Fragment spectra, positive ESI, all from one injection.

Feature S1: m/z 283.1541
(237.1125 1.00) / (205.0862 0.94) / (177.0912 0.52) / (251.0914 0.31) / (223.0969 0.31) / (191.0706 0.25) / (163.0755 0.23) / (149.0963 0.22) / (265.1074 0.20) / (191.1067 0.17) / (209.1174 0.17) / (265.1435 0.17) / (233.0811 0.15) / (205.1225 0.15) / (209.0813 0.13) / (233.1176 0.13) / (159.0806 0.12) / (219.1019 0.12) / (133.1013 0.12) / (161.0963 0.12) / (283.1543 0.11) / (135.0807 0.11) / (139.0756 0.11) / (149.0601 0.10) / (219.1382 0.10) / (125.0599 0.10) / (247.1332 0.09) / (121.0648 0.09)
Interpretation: C15H23O5+; most likely C15H22O5 as [M+H]+. No structure assigned. RT 816 s.
Annotated peaks: 121.0648: C8H9O+ | 125.0599: C7H9O2+ | 133.1013: C10H13+ | 135.0807: C9H11O+ | 139.0756: C8H11O2+ | 149.0601: C9H9O2+ | 149.0963: C10H13O+ | 161.0963: C11H13O+ | 163.0755: C10H11O2+ | 177.0912: C11H13O2+ | 191.1067: C12H15O2+ | 205.0862: C12H13O3+ | 205.1225: C13H17O2+ | 209.0813: C11H13O4+ | 209.1174: C12H17O3+ | 219.1019: C13H15O3+ | 219.1382: C14H19O2+ | 223.0969: C12H15O4+ | 233.1176: C14H17O3+ | 237.1125: C13H17O4+ | 247.1332: C15H19O3+ | 265.1435: C15H21O4+ | 283.1543: C15H23O5+ (precursor)

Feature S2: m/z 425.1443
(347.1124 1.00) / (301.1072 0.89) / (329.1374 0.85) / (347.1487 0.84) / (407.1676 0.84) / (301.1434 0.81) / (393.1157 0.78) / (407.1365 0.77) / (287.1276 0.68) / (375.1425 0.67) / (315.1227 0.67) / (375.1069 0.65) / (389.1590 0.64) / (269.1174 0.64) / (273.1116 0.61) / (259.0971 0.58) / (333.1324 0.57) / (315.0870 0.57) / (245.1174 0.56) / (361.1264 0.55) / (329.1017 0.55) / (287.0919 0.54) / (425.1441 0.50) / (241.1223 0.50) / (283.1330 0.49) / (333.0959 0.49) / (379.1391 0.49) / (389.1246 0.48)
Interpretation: The ion is C20H25O10+. RT 816 s.
Annotated peaks: 241.1223: C16H17O2+ | 245.1174: C15H17O3+ | 259.0971: C15H15O4+ | 269.1174: C17H17O3+ | 273.1116: C16H17O4+ | 283.1330: C18H19O3+ | 287.0919: C16H15O5+ | 287.1276: C17H19O4+ | 301.1072: C17H17O5+ | 301.1434: C18H21O4+ | 315.0870: C17H15O6+ | 315.1227: C18H19O5+ | 329.1017: C18H17O6+ | 347.1124: C18H19O7+ | 347.1487: C19H23O6+ | 375.1069: C19H19O8+ | 379.1391: C19H23O8+ | 425.1441: C20H25O10+ (precursor)

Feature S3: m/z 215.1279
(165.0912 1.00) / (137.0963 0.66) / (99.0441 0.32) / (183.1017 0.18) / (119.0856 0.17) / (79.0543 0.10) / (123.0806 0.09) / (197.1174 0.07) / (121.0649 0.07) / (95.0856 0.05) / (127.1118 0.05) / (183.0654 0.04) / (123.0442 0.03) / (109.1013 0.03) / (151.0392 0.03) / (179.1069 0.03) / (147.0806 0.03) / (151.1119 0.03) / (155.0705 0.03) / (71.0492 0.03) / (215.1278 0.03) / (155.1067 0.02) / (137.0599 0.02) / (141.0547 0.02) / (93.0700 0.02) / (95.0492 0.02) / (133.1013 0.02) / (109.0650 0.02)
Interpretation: The ion is C11H19O4+. RT 807 s.
Annotated peaks: 79.0543: C6H7+ | 95.0856: C7H11+ | 99.0441: C5H7O2+ | 119.0856: C9H11+ | 121.0649: C8H9O+ | 123.0806: C8H11O+ | 127.1118: C8H15O+ | 137.0963: C9H13O+ | 165.0912: C10H13O2+ | 183.1017: C10H15O3+ | 197.1174: C11H17O3+ | 215.1278: C11H19O4+ (precursor)

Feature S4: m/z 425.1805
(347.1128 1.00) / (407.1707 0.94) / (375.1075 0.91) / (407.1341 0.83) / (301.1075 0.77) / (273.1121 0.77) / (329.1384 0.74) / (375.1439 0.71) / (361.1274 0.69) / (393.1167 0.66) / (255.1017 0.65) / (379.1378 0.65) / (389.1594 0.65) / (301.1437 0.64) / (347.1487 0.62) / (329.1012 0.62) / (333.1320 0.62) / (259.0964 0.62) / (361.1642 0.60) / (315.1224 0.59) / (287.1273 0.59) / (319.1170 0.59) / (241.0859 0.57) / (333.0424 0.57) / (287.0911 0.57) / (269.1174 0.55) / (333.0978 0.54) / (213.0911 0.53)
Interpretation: The ion is C21H29O9+. RT 806 s.
Annotated peaks: 213.0911: C14H13O2+ | 259.0964: C15H15O4+ | 273.1121: C16H17O4+ | 287.1273: C17H19O4+ | 301.1437: C18H21O4+ | 315.1224: C18H19O5+ | 319.1170: C17H19O6+ | 329.1384: C19H21O5+ | 347.1128: C18H19O7+ | 347.1487: C19H23O6+ | 361.1274: C19H21O7+ | 361.1642: C20H25O6+ | 375.1439: C20H23O7+ | 389.1594: C21H25O7+ | 407.1707: C21H27O8+

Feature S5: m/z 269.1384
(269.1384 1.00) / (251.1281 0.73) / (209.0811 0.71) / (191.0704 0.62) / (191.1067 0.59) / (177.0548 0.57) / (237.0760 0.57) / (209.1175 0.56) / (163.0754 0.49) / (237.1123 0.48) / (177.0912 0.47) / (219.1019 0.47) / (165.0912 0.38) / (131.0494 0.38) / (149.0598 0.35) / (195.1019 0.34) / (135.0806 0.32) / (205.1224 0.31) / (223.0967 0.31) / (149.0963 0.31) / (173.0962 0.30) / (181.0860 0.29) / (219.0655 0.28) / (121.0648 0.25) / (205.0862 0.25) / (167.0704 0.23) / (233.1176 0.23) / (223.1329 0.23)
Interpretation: The ion is C14H21O5+. RT 806 s.
Annotated peaks: 121.0648: C8H9O+ | 131.0494: C9H7O+ | 135.0806: C9H11O+ | 149.0598: C9H9O2+ | 149.0963: C10H13O+ | 163.0754: C10H11O2+ | 165.0912: C10H13O2+ | 167.0704: C9H11O3+ | 173.0962: C12H13O+ | 177.0912: C11H13O2+ | 181.0860: C10H13O3+ | 191.0704: C11H11O3+ | 191.1067: C12H15O2+ | 195.1019: C11H15O3+ | 205.0862: C12H13O3+ | 205.1224: C13H17O2+ | 209.0811: C11H13O4+ | 209.1175: C12H17O3+ | 219.1019: C13H15O3+ | 223.0967: C12H15O4+ | 223.1329: C13H19O3+ | 233.1176: C14H17O3+ | 237.1123: C13H17O4+ | 251.1281: C14H19O4+ | 269.1384: C14H21O5+ (precursor)

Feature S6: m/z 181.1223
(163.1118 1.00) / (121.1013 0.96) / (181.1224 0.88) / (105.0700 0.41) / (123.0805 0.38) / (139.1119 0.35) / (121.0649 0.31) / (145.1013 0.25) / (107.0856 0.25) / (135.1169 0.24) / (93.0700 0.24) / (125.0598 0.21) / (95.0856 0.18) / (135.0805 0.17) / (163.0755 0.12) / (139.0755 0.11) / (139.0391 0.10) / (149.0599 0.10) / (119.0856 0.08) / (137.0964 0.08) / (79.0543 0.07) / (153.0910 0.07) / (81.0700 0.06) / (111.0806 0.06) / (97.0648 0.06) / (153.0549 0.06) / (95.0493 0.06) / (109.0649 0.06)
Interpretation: The ion is C11H17O2+. RT 805 s.
Annotated peaks: 79.0543: C6H7+ | 81.0700: C6H9+ | 93.0700: C7H9+ | 95.0493: C6H7O+ | 95.0856: C7H11+ | 97.0648: C6H9O+ | 105.0700: C8H9+ | 107.0856: C8H11+ | 109.0649: C7H9O+ | 111.0806: C7H11O+ | 119.0856: C9H11+ | 121.0649: C8H9O+ | 121.1013: C9H13+ | 123.0805: C8H11O+ | 125.0598: C7H9O2+ | 135.0805: C9H11O+ | 135.1169: C10H15+ | 137.0964: C9H13O+ | 139.0755: C8H11O2+ | 139.1119: C9H15O+ | 145.1013: C11H13+ | 153.0910: C9H13O2+ | 163.1118: C11H15O+ | 181.1224: C11H17O2+ (precursor)

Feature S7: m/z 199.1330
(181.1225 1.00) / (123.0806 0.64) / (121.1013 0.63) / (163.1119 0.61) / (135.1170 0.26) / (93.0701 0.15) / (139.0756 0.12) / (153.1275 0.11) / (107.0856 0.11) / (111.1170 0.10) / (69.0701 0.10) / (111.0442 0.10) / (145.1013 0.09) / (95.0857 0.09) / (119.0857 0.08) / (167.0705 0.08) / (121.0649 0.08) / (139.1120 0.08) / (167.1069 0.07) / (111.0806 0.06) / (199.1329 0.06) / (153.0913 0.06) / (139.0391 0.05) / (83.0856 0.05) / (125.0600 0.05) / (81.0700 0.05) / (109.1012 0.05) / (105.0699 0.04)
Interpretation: The ion is C11H19O3+. RT 815 s.
Annotated peaks: 69.0701: C5H9+ | 81.0700: C6H9+ | 83.0856: C6H11+ | 93.0701: C7H9+ | 95.0857: C7H11+ | 105.0699: C8H9+ | 107.0856: C8H11+ | 109.1012: C8H13+ | 111.0442: C6H7O2+ | 111.0806: C7H11O+ | 111.1170: C8H15+ | 119.0857: C9H11+ | 121.0649: C8H9O+ | 121.1013: C9H13+ | 123.0806: C8H11O+ | 125.0600: C7H9O2+ | 135.1170: C10H15+ | 139.0756: C8H11O2+ | 139.1120: C9H15O+ | 145.1013: C11H13+ | 153.0913: C9H13O2+ | 153.1275: C10H17O+ | 163.1119: C11H15O+ | 167.1069: C10H15O2+ | 181.1225: C11H17O2+ | 199.1329: C11H19O3+ (precursor)

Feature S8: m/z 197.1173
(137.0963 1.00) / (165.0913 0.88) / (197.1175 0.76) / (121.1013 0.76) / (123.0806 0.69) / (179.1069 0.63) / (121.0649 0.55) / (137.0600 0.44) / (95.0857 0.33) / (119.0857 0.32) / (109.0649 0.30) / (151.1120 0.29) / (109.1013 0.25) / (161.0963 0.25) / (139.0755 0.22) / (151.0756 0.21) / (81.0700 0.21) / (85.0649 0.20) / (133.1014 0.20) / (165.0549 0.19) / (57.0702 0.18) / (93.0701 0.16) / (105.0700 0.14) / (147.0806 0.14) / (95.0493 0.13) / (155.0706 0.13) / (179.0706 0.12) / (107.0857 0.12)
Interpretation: Level 3: related to the [M+H]+ ion of Methyl jasmonate, CCC=CCC1C(=O)CCC1CC(=O)OC, with -C2H4 (-28.0313 Da). That gives C11H16O3 ([M+H]+). Treat the relationship as a lead only. RT 815 s.
Annotated peaks: 57.0702: C4H9+ | 81.0700: C6H9+ | 85.0649: C5H9O+ | 93.0701: C7H9+ | 95.0493: C6H7O+ | 95.0857: C7H11+ | 105.0700: C8H9+ | 107.0857: C8H11+ | 109.0649: C7H9O+ | 109.1013: C8H13+ | 119.0857: C9H11+ | 121.0649: C8H9O+ | 121.1013: C9H13+ | 123.0806: C8H11O+ | 133.1014: C10H13+ | 137.0600: C8H9O2+ | 137.0963: C9H13O+ | 147.0806: C10H11O+ | 151.0756: C9H11O2+ | 151.1120: C10H15O+ | 161.0963: C11H13O+ | 165.0913: C10H13O2+ | 179.1069: C11H15O2+ | 197.1175: C11H17O3+ (precursor)

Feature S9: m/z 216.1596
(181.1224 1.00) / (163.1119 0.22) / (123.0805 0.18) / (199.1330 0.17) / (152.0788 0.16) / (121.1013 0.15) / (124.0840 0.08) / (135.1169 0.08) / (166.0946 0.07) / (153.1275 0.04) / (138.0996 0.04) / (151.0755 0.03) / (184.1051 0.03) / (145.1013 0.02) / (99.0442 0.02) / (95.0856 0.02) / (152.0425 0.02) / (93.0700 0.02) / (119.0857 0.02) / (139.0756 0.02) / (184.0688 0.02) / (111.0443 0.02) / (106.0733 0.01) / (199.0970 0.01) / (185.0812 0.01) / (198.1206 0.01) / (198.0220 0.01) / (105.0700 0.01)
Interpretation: C11H22NO3+; most likely C11H18O3 as [M+NH4]+. No structure assigned. RT 815 s.
Annotated peaks: 121.1013: C9H13+ | 123.0805: C8H11O+ | 135.1169: C10H15+ | 153.1275: C10H17O+ | 163.1119: C11H15O+ | 181.1224: C11H17O2+ | 199.1330: C11H19O3+
Candidates for C11H18O3 [M+NH4]+, with the chance of each: 5-(6-oxoheptyl)oxolan-2-one, CC(=O)CCCCCC1CCC(=O)O1 0.30 | undecane-2,5,10-trione, CC(=O)CCCCC(=O)CCC(C)=O 0.12 | CC(=O)CCCCC1OC(=O)CC1C (in silico) 0.04 | other 0.54

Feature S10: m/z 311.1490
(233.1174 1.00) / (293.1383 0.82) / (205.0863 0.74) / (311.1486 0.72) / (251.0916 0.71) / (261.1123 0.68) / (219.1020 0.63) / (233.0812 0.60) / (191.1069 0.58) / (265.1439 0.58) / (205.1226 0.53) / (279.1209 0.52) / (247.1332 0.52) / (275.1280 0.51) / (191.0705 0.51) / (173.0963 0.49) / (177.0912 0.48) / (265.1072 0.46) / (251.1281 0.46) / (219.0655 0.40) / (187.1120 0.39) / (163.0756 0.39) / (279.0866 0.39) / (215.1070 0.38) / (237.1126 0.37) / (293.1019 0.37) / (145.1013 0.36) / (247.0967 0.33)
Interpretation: C16H23O6+; most likely C16H22O6 as [M+H]+. No structure assigned. RT 816 s.
Annotated peaks: 145.1013: C11H13+ | 163.0756: C10H11O2+ | 173.0963: C12H13O+ | 177.0912: C11H13O2+ | 187.1120: C13H15O+ | 191.0705: C11H11O3+ | 191.1069: C12H15O2+ | 205.0863: C12H13O3+ | 205.1226: C13H17O2+ | 215.1070: C14H15O2+ | 219.1020: C13H15O3+ | 233.0812: C13H13O4+ | 233.1174: C14H17O3+ | 237.1126: C13H17O4+ | 247.0967: C14H15O4+ | 247.1332: C15H19O3+ | 251.0916: C13H15O5+ | 251.1281: C14H19O4+ | 261.1123: C15H17O4+ | 265.1072: C14H17O5+ | 265.1439: C15H21O4+ | 275.1280: C16H19O4+ | 293.1383: C16H21O5+ | 311.1486: C16H23O6+ (precursor)

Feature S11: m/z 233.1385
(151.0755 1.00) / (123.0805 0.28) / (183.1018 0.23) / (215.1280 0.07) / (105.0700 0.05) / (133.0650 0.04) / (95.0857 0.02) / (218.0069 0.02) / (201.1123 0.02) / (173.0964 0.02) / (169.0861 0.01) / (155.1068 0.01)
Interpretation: C11H21O5+; most likely C11H20O5 as [M+H]+. No structure assigned. RT 813 s.
Annotated peaks: 105.0700: C8H9+ | 123.0805: C8H11O+ | 151.0755: C9H11O2+ | 183.1018: C10H15O3+ | 215.1280: C11H19O4+

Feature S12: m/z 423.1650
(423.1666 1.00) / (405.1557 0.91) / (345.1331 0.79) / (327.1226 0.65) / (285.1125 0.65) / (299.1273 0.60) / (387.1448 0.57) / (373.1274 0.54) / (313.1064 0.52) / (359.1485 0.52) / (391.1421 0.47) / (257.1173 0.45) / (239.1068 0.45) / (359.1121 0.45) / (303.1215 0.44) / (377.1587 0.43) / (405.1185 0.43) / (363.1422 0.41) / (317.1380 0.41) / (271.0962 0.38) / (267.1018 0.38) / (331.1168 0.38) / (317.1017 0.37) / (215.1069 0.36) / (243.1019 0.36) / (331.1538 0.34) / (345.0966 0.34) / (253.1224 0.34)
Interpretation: C21H27O9+; most likely C21H26O9 as [M+H]+. No structure assigned. RT 817 s.
Annotated peaks: 215.1069: C14H15O2+ | 239.1068: C16H15O2+ | 243.1019: C15H15O3+ | 253.1224: C17H17O2+ | 257.1173: C16H17O3+ | 271.0962: C16H15O4+ | 285.1125: C17H17O4+ | 299.1273: C18H19O4+ | 313.1064: C18H17O5+ | 317.1017: C17H17O6+ | 317.1380: C18H21O5+ | 327.1226: C19H19O5+ | 331.1538: C19H23O5+ | 345.0966: C18H17O7+ | 345.1331: C19H21O6+ | 359.1121: C19H19O7+ | 359.1485: C20H23O6+ | 373.1274: C20H21O7+ | 377.1587: C20H25O7+ | 387.1448: C21H23O7+ | 405.1557: C21H25O8+ | 423.1666: C21H27O9+ (precursor)

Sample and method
Listed for the study as a whole: Synechococcus, environmental samples
Instrument: Q Exactive HF
Study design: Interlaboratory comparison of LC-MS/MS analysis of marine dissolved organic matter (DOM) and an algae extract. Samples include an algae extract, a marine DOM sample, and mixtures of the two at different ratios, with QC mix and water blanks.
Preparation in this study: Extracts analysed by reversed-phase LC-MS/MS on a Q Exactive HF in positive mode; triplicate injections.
Method: positive mode LC-MS/MS, Q Exactive HF
Project: DOM Interlab-LCMS 2021 - Lab24
Tags: InterLab Study, DOM
Accession: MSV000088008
